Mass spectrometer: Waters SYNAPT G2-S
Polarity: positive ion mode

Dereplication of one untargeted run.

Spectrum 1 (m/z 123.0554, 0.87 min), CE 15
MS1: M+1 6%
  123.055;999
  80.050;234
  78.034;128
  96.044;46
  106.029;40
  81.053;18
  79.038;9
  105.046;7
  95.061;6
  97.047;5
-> C6H6N2O, seen as [M+H]+; assigned to Nicotinamide, NC(=O)c1cccnc1. Likely class: Pyridines and derivatives. Estimated probability 0.91.
Peaks: 78.034 C5H4N+ (CH3NO lost); 80.050 C5H6N+ (HNCO lost); 96.044 C5H6NO+ (HCN lost); 106.029 C6H4NO+ (NH3 lost); 123.055 C6H7N2O+ precursor
Chance of each structure for C6H6N2O [M+H]+: Nicotinamide, NC(=O)c1cccnc1 0.91; other 0.09

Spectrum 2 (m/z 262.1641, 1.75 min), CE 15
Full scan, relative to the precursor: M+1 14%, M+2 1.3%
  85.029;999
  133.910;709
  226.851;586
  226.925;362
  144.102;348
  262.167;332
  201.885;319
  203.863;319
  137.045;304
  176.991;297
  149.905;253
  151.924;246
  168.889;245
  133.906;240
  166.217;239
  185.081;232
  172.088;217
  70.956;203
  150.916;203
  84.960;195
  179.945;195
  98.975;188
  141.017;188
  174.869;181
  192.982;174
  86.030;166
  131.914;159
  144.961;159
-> Lipid: CAR 5:0;O (C12H23NO5, [M+H]+). The places of the oxygens and of any double bond are not determined.
Peaks: 85.029 C4H5O2+; 137.045 C4H9O5+; 144.102 C7H14NO2+; 172.088 C12H12O+•; 185.081 C9H13O4+ (C3H11NO lost); 262.167 C12H24NO5+ precursor

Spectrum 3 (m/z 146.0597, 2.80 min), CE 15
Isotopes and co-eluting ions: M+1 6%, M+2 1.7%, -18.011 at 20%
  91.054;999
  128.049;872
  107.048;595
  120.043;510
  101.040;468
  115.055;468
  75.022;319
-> Ion formula C9H8NO+; adduct and structure open. Estimated probability 0.96.
Peaks: 91.054 C7H7+ (C2HNO lost); 128.049 C9H6N+ (H2O lost)

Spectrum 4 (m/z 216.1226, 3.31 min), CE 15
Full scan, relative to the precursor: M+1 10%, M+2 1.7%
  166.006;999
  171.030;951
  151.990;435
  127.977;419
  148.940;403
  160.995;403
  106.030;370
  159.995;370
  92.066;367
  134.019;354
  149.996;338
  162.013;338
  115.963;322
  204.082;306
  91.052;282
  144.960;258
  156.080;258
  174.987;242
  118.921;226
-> Not annotated.

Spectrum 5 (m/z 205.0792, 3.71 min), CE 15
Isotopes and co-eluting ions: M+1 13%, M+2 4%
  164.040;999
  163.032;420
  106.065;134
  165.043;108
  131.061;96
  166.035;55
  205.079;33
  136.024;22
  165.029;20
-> Likely formula C11H12N2S ([M+H]+, ion C11H13N2S+). Estimated probability 0.98.
Peaks: 106.065 C7H8N+ (C4H5NS lost); 131.061 C8H7N2+ (C3H6S lost); 163.032 C8H7N2S+ (C3H6 lost); 164.040 C8H8N2S+•; 205.079 C11H13N2S+ precursor
Chance of each structure for C11H12N2S [M+H]+: 6-methyl-2-prop-2-enylsulfanyl-1H-benzimidazole, C=CCSc1nc2ccc(C)cc2[nH]1 0.38; 4-methyl-2-prop-2-enylsulfanyl-1H-benzimidazole, C=CCSc1nc2c(C)cccc2[nH]1 0.04; other 0.58

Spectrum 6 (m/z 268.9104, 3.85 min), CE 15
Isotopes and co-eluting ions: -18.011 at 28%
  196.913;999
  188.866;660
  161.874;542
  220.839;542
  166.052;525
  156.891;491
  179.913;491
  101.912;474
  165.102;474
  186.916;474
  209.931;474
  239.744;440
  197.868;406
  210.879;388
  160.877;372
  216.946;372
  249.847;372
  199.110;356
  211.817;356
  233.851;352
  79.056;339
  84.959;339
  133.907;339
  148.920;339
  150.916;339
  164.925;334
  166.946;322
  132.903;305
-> Unassigned.

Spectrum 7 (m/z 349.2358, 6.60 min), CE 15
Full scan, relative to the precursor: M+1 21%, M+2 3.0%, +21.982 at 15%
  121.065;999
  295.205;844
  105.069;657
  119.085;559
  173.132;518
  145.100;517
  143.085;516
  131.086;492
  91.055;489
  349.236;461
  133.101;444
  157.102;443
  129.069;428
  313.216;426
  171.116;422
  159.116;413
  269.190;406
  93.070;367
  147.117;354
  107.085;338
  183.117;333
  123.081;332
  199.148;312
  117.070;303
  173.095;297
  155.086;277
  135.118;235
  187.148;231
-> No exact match. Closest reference: ALFADOLONE (aDOLONE) ACETATE, BP STANDARD, CC(=O)OCC(=O)C1CCC2C3CCC4CC(O)CCC4(C)C3C(=O)CC12C ([M+H]+ 391.2479), shifted by -42.0106 (-C2H2O). Ion C21H33O4+, neutral C21H32O4. The formula is firmer than the structure.
Peaks: 93.070 C7H9+; 105.069 C8H9+; 107.085 C8H11+; 119.085 C9H11+; 121.065 C8H9O+; 129.069 C10H9+; 131.086 C10H11+; 133.101 C10H13+; 143.085 C11H11+; 145.100 C11H13+; 147.117 C11H15+; 155.086 C12H11+; 157.102 C12H13+; 159.116 C12H15+; 171.116 C13H15+; 173.095 C12H13O+; 173.132 C13H17+; 183.117 C14H15+; 199.148 C15H19+; 295.205 C21H27O+ (3 H2O lost); 313.216 C21H29O2+ (2 H2O lost); 349.236 C21H33O4+ precursor

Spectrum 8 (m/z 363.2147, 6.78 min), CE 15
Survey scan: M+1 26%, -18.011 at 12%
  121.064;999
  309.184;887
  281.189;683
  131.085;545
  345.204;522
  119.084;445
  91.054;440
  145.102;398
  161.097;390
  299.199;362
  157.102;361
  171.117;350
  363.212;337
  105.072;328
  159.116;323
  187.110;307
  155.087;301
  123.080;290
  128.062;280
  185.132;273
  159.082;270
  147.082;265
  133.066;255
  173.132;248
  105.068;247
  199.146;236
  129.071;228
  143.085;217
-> Likely formula C21H30O5 ([M+H]+, ion C21H31O5+). Likely class: Steroids and steroid derivatives. Estimated probability 0.94.
Peaks: 91.054 C7H7+; 121.064 C8H9O+; 123.080 C8H11O+; 128.062 C10H8+•; 131.085 C10H11+; 133.066 C9H9O+; 143.085 C11H11+; 157.102 C12H13+; 159.116 C12H15+; 171.117 C13H15+; 173.132 C13H17+; 185.132 C14H17+; 281.189 C20H25O+ (CH6O4 lost); 309.184 C21H25O2+ (3 H2O lost); 345.204 C21H29O4+ (H2O lost)
Chance of each structure for C21H30O5 [M+H]+: Hydrocortisone, CC12CCC(=O)C=C1CCC1C2C(O)CC2(C)C1CCC2(O)C(=O)CO 0.13; 6-Hydroxycorticosterone, CC12CCC(=O)C=C1C(O)CC1C2C(O)CC2(C)C(C(=O)CO)CCC12 0.07; CC12CCC(=O)C=C1CCC1C2C(O)CC2(C=O)C(C(O)CO)CCC12 0.06; CC12CCC(=O)C=C1CCC1C2C(O)CC2(C)C(C(=O)C(O)O)CCC12 0.05; other 0.69

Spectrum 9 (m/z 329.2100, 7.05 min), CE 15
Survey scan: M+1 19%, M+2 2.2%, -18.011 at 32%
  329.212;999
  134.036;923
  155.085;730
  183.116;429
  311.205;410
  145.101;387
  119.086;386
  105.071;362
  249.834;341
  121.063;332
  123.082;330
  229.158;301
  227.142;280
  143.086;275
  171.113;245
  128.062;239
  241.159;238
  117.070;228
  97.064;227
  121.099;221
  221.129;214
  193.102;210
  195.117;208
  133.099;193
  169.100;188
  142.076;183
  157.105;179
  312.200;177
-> Ion formula C21H29O3+; adduct and structure open. Estimated probability 1.00.
Peaks: 97.064 C6H9O+; 105.071 C8H9+; 117.070 C9H9+; 119.086 C9H11+; 128.062 C10H8+•; 134.036 C8H6O2+•; 143.086 C11H11+; 145.101 C11H13+; 155.085 C12H11+; 195.117 C15H15+; 227.142 C16H19O+; 229.158 C16H21O+; 241.159 C17H21O+ (C4H8O2 lost); 329.212 C21H29O3+ precursor
Chance of each structure: 21-Deoxycortisol, CC(=O)C1(O)CCC2C3CCC4=CC(=O)CCC4(C)C3C(O)CC21C as [M+H-H2O]+ 0.30; CC(=O)C1CCC2C3CC=C4CC(=O)CCC4(C)C3C(=O)CC12C as [M+H]+ 0.26; 11beta,12beta-Epoxypregn-4-ene-3,20-dione, CC(=O)C1CCC2C3CCC4=CC(=O)CCC4(C)C3C3OC3C12C as [M+H]+ 0.07; CC(=O)C1(O)CCC2C3C=CC4=CC(=O)CCC4(C)C3CCC21C as [M+H]+ 0.05; other 0.32

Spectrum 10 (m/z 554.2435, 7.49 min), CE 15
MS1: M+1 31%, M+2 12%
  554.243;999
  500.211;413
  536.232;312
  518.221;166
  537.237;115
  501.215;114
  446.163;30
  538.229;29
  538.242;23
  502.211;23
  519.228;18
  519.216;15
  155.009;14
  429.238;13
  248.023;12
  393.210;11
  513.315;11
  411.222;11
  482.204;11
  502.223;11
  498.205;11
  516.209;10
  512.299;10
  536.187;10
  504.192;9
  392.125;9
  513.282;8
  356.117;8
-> C26H30F2N9O3+ fits the precursor and fragments; [M+H]+ of C26H29F2N9O3. Structure not assigned.
Peaks: 446.163 C24H21FN5O3+; 500.211 C26H24F2N9+ (3 H2O lost); 518.221 C26H26F2N9O+ (2 H2O lost); 519.228 C26H28FN8O3+ (H2FN lost); 536.232 C26H28F2N9O2+ (H2O lost); 554.243 C26H30F2N9O3+ precursor

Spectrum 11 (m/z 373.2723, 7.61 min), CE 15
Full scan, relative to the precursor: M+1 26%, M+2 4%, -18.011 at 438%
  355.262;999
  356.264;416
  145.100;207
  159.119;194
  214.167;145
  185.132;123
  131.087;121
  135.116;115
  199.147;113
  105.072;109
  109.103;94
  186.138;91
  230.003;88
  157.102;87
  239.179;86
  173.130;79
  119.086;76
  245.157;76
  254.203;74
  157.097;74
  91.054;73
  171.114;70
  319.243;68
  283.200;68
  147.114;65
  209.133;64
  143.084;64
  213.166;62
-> Ion formula C24H37O3+; adduct and structure open. Estimated probability 0.99.
Peaks: 91.054 C7H7+; 119.086 C9H11+; 135.116 C10H15+; 145.100 C11H13+; 157.102 C12H13+; 185.132 C14H17+; 199.147 C15H19+; 239.179 C18H23+; 319.243 C24H31+ (3 H2O lost); 355.262 C24H35O2+ (H2O lost)

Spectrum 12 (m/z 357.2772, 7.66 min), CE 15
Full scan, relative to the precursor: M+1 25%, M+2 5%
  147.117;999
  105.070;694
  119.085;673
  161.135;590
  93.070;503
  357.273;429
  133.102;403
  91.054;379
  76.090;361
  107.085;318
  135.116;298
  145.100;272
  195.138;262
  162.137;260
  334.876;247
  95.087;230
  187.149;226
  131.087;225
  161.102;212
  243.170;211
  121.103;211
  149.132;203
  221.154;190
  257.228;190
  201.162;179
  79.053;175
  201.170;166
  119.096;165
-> Ion formula C24H37O2+; adduct and structure open. Estimated probability 0.96.
Peaks: 79.053 C6H7+; 91.054 C7H7+; 93.070 C7H9+; 105.070 C8H9+; 107.085 C8H11+; 119.085 C9H11+; 133.102 C10H13+; 135.116 C10H15+; 145.100 C11H13+; 147.117 C11H15+; 149.132 C11H17+; 187.149 C14H19+; 195.138 C12H19O2+; 221.154 C14H21O2+

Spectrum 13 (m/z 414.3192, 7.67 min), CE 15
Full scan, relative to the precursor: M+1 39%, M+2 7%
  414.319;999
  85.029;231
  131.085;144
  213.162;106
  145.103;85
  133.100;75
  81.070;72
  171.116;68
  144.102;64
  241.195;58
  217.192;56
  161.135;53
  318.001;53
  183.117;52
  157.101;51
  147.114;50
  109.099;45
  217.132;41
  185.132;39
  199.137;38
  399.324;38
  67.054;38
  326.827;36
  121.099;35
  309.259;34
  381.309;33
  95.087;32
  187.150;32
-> Level 3: CAR 16:1;O | C23H43NO5 | [M+H]+. The places of the oxygens and of any double bond are not determined.
Peaks: 67.054 C5H7+; 81.070 C6H9+; 85.029 C4H5O2+; 131.085 C10H11+; 144.102 C7H14NO2+; 157.101 C12H13+; 171.116 C13H15+; 183.117 C14H15+; 185.132 C14H17+; 414.319 C23H44NO5+ precursor

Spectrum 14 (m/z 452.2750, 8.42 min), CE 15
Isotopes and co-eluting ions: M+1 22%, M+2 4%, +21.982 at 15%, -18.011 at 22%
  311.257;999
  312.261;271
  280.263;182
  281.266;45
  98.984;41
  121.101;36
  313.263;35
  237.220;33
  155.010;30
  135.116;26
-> [M+H]+ of LPE 16:1, C21H42NO7P (rule-based lipid annotation). The chain is known only by its carbons and double bonds.
Peaks: 98.984 H4O4P+; 280.263 C18H34NO+; 311.257 C19H35O3+

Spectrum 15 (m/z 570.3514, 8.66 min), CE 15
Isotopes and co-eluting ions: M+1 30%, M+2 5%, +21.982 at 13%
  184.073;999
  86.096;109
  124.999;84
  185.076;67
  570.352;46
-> Ion formula C30H53NO7P+; adduct and structure open. Likely class: Glycerophospholipids. Estimated probability 1.00.
Peaks: 86.096 C5H12N+; 124.999 C2H6O4P+; 184.073 C5H15NO4P+; 570.352 C30H53NO7P+ precursor

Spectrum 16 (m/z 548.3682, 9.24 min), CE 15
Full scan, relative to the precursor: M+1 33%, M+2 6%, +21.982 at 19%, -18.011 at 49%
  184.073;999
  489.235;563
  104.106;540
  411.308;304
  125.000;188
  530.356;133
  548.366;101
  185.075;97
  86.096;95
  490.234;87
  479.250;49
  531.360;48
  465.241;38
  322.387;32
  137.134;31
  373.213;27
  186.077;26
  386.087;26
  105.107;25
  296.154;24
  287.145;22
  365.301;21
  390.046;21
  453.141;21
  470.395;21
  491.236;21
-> LPC 20:2, C28H54NO7P, [M+H]+; lysophosphatidylcholine by its class-specific fragments. Double-bond position and branching are not determined.
Peaks: 86.096 C5H12N+; 104.106 C5H14NO+; 125.000 C2H6O4P+; 184.073 C5H15NO4P+; 548.366 C28H55NO7P+ precursor

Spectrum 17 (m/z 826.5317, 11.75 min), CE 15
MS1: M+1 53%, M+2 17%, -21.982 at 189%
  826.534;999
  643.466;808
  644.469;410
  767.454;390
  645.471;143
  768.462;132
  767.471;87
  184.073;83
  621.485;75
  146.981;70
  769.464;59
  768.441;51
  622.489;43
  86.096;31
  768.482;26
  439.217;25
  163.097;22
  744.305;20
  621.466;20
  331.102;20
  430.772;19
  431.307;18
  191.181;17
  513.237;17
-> Likely formula C46H78NO8P ([M+Na]+, ion C46H78NNaO8P+). Likely class: Glycerophospholipids. Estimated probability 0.93.
Peaks: 146.981 C2H5NaO4P+; 826.534 C46H78NNaO8P+ precursor

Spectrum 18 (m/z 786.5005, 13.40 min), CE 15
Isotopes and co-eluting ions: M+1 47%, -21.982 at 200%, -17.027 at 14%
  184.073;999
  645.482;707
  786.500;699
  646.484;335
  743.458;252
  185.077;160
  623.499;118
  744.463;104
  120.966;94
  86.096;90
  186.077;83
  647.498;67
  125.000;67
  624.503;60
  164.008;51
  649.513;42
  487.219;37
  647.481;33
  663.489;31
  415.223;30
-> Ion formula C43H74NNaO8P+; adduct and structure open. Likely class: Glycerophospholipids. Estimated probability 0.98.
Peaks: 86.096 C5H12N+; 164.008 C2H8NNaO4P+; 649.513 C41H70NaO4+; 786.500 C43H74NNaO8P+ precursor

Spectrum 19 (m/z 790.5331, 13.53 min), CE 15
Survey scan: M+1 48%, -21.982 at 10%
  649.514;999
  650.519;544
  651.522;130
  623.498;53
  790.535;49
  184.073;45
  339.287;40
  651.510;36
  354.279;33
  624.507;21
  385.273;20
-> phosphatidylethanolamine; PE 40:7; C45H76NO8P; [M+H]+. Only the total of carbons and double bonds is known.
